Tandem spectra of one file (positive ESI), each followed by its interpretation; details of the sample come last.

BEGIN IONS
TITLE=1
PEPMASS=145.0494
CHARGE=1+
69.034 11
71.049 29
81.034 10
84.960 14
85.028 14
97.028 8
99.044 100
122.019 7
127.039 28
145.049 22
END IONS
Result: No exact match. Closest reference: Monomethyl glutaric acid, COC(=O)CCCC(=O)O ([M+H-H2O]+ 129.0546), shifted by +15.9949 (+O). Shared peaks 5, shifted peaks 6. Ion formula C6H9O4+. Likely change: an extra oxygen (hydroxylated or oxidized form). Treat the relationship as a lead only. RT = 1.2 min.
Assigned peaks: 69.034 C4H5O+; 71.049 C4H7O+; 81.034 C5H5O+; 85.028 C4H5O2+; 97.028 C5H5O2+; 99.044 C5H7O2+; 127.039 C6H7O3+; 145.049 C6H9O4+ (precursor)

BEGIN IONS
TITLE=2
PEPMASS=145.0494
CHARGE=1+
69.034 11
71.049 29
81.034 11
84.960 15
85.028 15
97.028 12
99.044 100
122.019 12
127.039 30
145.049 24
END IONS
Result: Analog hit: Monomethyl glutaric acid | COC(=O)CCCC(=O)O | [M+H-H2O]+ | delta +15.9949 | +O. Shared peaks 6, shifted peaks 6. Ion formula C6H9O4+. Most simply an extra oxygen (hydroxylated or oxidized form), position undetermined. The formula is firmer than the structure. RT = 1.6 min.
Assigned peaks: 69.034 C4H5O+; 71.049 C4H7O+; 81.034 C5H5O+; 85.028 C4H5O2+; 97.028 C5H5O2+; 99.044 C5H7O2+; 127.039 C6H7O3+; 145.049 C6H9O4+ (precursor)

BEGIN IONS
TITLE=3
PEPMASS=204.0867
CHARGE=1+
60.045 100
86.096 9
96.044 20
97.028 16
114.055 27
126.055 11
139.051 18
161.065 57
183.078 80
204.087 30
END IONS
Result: Ion formula C8H14NO5+; adduct and structure open. Estimated probability 0.92. RT = 1.8 min.
Assigned peaks: 60.045 C2H6NO+; 86.096 C5H12N+; 96.044 C5H6NO+; 97.028 C5H5O2+; 114.055 C5H8NO2+; 126.055 C6H8NO2+; 204.087 C8H14NO5+ (precursor)

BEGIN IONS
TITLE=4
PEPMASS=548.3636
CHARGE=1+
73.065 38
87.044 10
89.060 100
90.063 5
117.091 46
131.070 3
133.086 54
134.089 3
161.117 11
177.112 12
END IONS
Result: C24H54NO12+; most likely C24H50O12 as [M+NH4]+. No structure assigned. Estimated probability 0.99. RT = 2.4 min.
Candidates for C24H50O12 [M+NH4]+, with the chance of each: CCOCCOCCOCCOCCOCCOCCOCCOCCOCCOCCOCCO (in silico): 0.20; CCC(O)COCCOCCOCCOCCOCCOCCOCCOCCOCCOCCO: 0.03; none of these: 0.77
Assigned peaks: 73.065 C4H9O+; 87.044 C4H7O2+; 89.060 C4H9O2+; 117.091 C6H13O2+; 161.117 C8H17O3+; 177.112 C8H17O4+

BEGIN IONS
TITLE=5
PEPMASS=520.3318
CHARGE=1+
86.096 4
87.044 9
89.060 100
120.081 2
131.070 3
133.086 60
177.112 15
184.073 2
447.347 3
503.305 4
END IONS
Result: Neutral formula C22H46O12 ([M+NH4]+); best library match undecaethylene glycol, SMILES C(CO)OCCOCCOCCOCCOCCOCCOCCOCCOCCOCCO. RT = 2.4 min.
Assigned peaks: 87.044 C4H7O2+; 89.060 C4H9O2+ (*CCOCCO); 131.070 C6H11O3+; 177.112 C8H17O4+ (*CCOCCOCCOCCO); 503.305 C22H47O12+

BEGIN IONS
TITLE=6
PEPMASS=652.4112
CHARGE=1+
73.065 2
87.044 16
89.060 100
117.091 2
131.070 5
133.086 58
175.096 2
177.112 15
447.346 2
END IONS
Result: Level 3: C28H58O15 | [M+NH4]+ | HO-PEG14-OH or isomer | O(CCOCCOCCO)CCOCCOCCOCCOCCOCCOCCOCCOCCOCCOCCO. RT = 2.5 min.
Assigned peaks: 73.065 C4H9O+; 87.044 C4H7O2+; 89.060 C4H9O2+; 117.091 C6H13O2+; 131.070 C6H11O3+; 175.096 C8H15O4+; 177.112 C8H17O4+

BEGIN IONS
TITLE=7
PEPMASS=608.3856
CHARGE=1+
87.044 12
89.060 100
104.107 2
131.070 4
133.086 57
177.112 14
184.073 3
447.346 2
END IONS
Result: Level 3: C26H54O14 | [M+NH4]+ | HO-PEG13-OH or isomer | OCCOCCOCCOCCOCCOCCOCCOCCOCCOCCOCCOCCOCCO. RT = 2.7 min.
Assigned peaks: 87.044 C4H7O2+; 89.060 C4H9O2+; 177.112 C8H17O4+

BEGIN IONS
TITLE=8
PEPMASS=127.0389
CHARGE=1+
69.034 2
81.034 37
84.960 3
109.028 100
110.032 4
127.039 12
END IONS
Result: Ion formula C6H7O3+; adduct and structure open. Estimated probability 1.00. RT = 2.7 min.
Assigned peaks: 81.034 C5H5O+; 109.028 C6H5O2+; 127.039 C6H7O3+ (precursor)

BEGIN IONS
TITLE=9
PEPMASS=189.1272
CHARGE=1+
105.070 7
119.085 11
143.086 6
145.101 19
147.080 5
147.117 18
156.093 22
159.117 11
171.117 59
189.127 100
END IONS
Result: Ion formula C13H17O+; adduct and structure open. Estimated probability 1.00. RT = 3.0 min.
Assigned peaks: 105.070 C8H9+; 119.085 C9H11+; 143.086 C11H11+; 145.101 C11H13+; 147.080 C10H11O+; 147.117 C11H15+; 156.093 C12H12+•; 159.117 C12H15+; 171.117 C13H15+; 189.127 C13H17O+ (precursor)

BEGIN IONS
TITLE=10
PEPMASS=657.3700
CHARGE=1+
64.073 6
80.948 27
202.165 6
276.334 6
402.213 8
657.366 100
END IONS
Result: No annotation. RT = 5.3 min

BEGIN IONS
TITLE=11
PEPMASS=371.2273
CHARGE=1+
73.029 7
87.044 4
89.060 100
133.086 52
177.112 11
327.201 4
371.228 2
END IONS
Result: Ion formula C16H35O9+; adduct and structure open. Estimated probability 0.99. RT = 5.4 min.
Assigned peaks: 73.029 C3H5O2+; 87.044 C4H7O2+; 89.060 C4H9O2+; 177.112 C8H17O4+; 327.201 C14H31O8+; 371.228 C16H35O9+ (precursor)

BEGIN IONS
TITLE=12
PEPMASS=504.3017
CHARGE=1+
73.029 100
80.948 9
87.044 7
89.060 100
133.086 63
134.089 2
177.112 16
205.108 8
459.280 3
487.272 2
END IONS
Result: C21H46NO12+; most likely C21H42O12 as [M+NH4]+. No structure assigned. Estimated probability 0.93. RT = 6.2 min.
Assigned peaks: 73.029 C3H5O2+; 87.044 C4H7O2+; 89.060 C4H9O2+; 177.112 C8H17O4+; 205.108 C9H17O5+

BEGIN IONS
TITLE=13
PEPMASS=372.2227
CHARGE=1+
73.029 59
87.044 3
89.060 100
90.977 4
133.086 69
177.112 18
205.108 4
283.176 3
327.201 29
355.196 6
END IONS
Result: C15H34NO9+; most likely C15H30O9 as [M+NH4]+. No structure assigned. Estimated probability 0.99. RT = 6.3 min.
Candidates for C15H30O9 [M+NH4]+, with the chance of each: O=COCCOCCOCCOCCOCCOCCOCCO (in silico): 0.22; O=C(O)CCOCCOCCOCCOCCOCCOCCO: 0.05; none of these: 0.73
Assigned peaks: 73.029 C3H5O2+; 89.060 C4H9O2+; 177.112 C8H17O4+; 327.201 C14H31O8+; 355.196 C15H31O9+

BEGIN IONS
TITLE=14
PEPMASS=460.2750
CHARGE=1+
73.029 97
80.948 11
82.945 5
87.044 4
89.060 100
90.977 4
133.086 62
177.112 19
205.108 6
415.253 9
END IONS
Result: C19H42NO11+; most likely C19H38O11 as [M+NH4]+. No structure assigned. Estimated probability 0.96. RT = 6.9 min.
Candidates for C19H38O11 [M+NH4]+, with the chance of each: O=COCCOCCOCCOCCOCCOCCOCCOCCOCCO (in silico): 0.21; none of these: 0.79
Assigned peaks: 73.029 C3H5O2+; 89.060 C4H9O2+; 177.112 C8H17O4+; 205.108 C9H17O5+; 415.253 C18H39O10+

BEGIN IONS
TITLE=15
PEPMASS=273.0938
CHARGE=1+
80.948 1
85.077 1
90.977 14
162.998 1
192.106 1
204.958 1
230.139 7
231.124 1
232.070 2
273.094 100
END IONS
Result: Unknown. RT = 7.5 min

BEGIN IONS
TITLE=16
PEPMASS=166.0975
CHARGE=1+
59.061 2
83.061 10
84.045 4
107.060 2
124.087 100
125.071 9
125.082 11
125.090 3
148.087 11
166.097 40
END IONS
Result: C8H12N3O+; most likely C8H11N3O as [M+H]+. No structure assigned. Estimated probability 0.89. RT = 7.8 min.
Candidates for C8H11N3O [M+H]+, with the chance of each: N-(2,5-dimethylpyrimidin-4-yl)acetamide, CC(=O)Nc1nc(C)ncc1C (in silico): 0.09; CC(=O)Nc1cnc(C)nc1C (in silico): 0.04; CC(=O)Nc1nc(C)cnc1C (in silico): 0.04; none of these: 0.83
Assigned peaks: 83.061 C4H7N2+; 84.045 C4H6NO+; 124.087 C6H10N3+; 125.071 C6H9N2O+; 148.087 C8H10N3+; 166.097 C8H12N3O+ (precursor)

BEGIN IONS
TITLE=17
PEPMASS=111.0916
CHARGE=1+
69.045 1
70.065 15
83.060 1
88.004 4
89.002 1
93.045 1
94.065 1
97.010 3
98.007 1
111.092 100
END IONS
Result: Ion formula C6H11N2+; adduct and structure open. Estimated probability 1.00. RT = 8.0 min.
Assigned peaks: 69.045 C3H5N2+; 70.065 C4H8N+; 83.060 C4H7N2+; 111.092 C6H11N2+ (precursor)

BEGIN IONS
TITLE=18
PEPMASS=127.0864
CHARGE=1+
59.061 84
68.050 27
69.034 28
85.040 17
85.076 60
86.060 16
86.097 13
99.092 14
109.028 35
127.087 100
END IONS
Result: C6H11N2O+; most likely C6H10N2O as [M+H]+. No structure assigned. Estimated probability 0.91. RT = 8.0 min.
Candidates for C6H10N2O [M+H]+, with the chance of each: 2,4-dimethyl-4,5-dihydro-1H-pyrimidin-6-one, CC1=NC(C)CC(=O)N1: 0.32; 2,5-dimethyl-4,5-dihydro-1H-pyrimidin-6-one, CC1=NCC(C)C(=O)N1: 0.12; 2-methyl-1,4,5,6-tetrahydro-1,3-diazepin-7-one, CC1=NCCCC(=O)N1: 0.05; none of these: 0.51
Assigned peaks: 59.061 C2H7N2+; 68.050 C4H6N+; 69.034 C4H5O+; 85.040 C3H5N2O+; 85.076 C4H9N2+; 86.060 C4H8NO+; 99.092 C5H11N2+; 127.087 C6H11N2O+ (precursor)

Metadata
Source given for the study: environmental samples
Instrument: Q Exactive
Preparation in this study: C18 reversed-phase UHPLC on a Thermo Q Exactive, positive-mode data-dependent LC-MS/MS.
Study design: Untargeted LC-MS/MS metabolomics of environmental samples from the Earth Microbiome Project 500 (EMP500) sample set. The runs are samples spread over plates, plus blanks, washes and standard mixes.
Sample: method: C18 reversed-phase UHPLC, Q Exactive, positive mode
Data set: EMP 500 Metabolomics
